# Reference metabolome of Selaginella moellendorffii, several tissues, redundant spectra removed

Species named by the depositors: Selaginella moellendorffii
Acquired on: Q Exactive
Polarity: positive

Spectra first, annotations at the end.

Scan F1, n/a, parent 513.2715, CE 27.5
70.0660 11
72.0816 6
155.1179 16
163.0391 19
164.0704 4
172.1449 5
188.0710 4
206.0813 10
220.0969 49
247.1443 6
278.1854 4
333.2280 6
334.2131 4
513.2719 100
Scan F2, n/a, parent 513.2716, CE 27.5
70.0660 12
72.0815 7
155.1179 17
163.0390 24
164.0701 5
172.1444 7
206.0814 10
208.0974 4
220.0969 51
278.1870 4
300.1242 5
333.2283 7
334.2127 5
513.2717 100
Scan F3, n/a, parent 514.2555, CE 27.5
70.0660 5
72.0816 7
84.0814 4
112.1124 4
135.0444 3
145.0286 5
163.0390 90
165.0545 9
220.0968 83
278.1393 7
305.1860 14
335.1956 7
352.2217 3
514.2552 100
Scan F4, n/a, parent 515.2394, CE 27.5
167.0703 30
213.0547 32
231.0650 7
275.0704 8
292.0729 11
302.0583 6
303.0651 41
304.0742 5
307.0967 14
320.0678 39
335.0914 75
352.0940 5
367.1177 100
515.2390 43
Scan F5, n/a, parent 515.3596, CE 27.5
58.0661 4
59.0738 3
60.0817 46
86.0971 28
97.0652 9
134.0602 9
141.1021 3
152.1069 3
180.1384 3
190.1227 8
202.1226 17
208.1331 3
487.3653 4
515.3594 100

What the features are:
F1 (513.2715): Likely formula C27H36N4O6 ([M+H]+, ion C27H37N4O6+).
Fragment ions: 70.0660: C4H8N+ | 72.0816: C4H10N+ | 155.1179: C8H15N2O+ | 163.0391: C9H7O3+ | 164.0704: C9H10NO2+ | 172.1449: C8H18N3O+ | 188.0710: C11H10NO2+ | 206.0813: C11H12NO3+ | 220.0969: C12H14NO3+ | 247.1443: C14H19N2O2+ | 334.2131: C18H28N3O3+ | 513.2719: precursor
F2 (513.2716): Likely formula C27H36N4O6 ([M+H]+, ion C27H37N4O6+).
Fragment ions: 70.0660: C4H8N+ | 72.0815: C4H10N+ | 155.1179: C8H15N2O+ | 163.0390: C9H7O3+ | 164.0701: C9H10NO2+ | 172.1444: C8H18N3O+ | 206.0814: C11H12NO3+ | 208.0974: C11H14NO3+ | 220.0969: C12H14NO3+ | 278.1870: C15H24N3O2+ | 300.1242: C17H18NO4+ | 334.2127: C18H28N3O3+ | 513.2717: precursor
F3 (514.2555): Likely formula C27H35N3O7 ([M+H]+, ion C27H36N3O7+).
Candidates for C27H35N3O7 [M+H]+, with the chance of each: 0.19 COc1cc(C=CC(=O)NCCCCNCCCNC(=O)C=Cc2ccc(O)c(O)c2)cc(OC)c1O (in silico) | 0.81 none of these
Fragment ions: 70.0660: C4H8N+ | 72.0816: C4H10N+ | 112.1124: C7H14N+ | 145.0286: C9H5O2+ | 163.0390: C9H7O3+ | 165.0545: C9H9O3+ | 220.0968: C12H14NO3+ | 278.1393: C15H20NO4+ | 305.1860: C17H25N2O3+ | 514.2552: precursor
F4 (515.2394): Unknown.
F5 (515.3596): The ion is C29H47N4O4+. Class: Carboxylic acids and derivatives.
Fragment ions: 58.0661: C3H8N+ | 60.0817: C3H10N+ | 86.0971: C5H12N+ | 97.0652: C6H9O+ | 134.0602: C8H8NO+ | 141.1021: C7H13N2O+ | 152.1069: C9H14NO+ | 180.1384: C11H18NO+ | 190.1227: C12H16NO+ | 202.1226: C13H16NO+ | 208.1331: C12H18NO2+ | 487.3653: C28H47N4O3+ | 515.3594: precursor
